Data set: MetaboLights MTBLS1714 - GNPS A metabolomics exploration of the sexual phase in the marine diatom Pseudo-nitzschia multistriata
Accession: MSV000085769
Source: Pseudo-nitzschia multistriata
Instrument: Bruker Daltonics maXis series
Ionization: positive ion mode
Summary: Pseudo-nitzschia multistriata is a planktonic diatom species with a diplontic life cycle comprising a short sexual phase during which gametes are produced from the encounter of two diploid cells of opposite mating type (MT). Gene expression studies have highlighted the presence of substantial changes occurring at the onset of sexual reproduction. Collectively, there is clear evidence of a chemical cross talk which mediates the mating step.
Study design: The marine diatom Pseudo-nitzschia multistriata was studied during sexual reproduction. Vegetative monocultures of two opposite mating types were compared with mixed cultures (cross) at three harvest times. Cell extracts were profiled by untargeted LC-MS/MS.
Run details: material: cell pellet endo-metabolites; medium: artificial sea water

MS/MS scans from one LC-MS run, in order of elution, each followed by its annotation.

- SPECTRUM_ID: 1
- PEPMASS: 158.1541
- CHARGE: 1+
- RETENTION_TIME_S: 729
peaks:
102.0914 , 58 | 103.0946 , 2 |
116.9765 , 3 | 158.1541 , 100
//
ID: C9H20NO+; most likely C9H19NO as [M+H]+. No structure assigned.

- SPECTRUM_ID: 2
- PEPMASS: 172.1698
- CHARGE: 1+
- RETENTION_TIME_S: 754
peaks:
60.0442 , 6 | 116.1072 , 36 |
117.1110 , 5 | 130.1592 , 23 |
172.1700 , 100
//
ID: C10H22NO+; most likely C10H21NO as [M+H]+. No structure assigned. Likely class: Carboxylic acids and derivatives.
Candidates for C10H21NO [M+H]+, with the chance of each: N,N-Dibutylacetamide, CCCCN(CCCC)C(C)=O 0.30; CCC(C)CCCCNC(C)=O (in silico) 0.03; something else 0.67

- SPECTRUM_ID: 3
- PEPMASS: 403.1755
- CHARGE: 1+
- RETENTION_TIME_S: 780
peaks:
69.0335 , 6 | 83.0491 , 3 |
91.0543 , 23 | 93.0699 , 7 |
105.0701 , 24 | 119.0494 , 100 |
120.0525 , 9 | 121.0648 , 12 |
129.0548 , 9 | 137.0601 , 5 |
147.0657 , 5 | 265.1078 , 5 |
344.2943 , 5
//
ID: C22H27O7+; most likely C22H26O7 as [M+H]+. No structure assigned. Likely class: Benzene and substituted derivatives.
Candidates for C22H26O7 [M+H]+, with the chance of each: Cc1ccc(C2OC3COC(c4ccc(CO)cc4)OC3C(C(O)CO)O2)cc1 (in silico) 0.06; Cc1ccc(C2OCC3OC(c4ccc(CO)cc4)OC(C(O)CO)C3O2)cc1 (in silico) 0.04; Cc1ccc(C(=O)OCC(O)C(O)C(O)C2COC(c3ccc(C)cc3)O2)cc1 (in silico) 0.04; something else 0.86
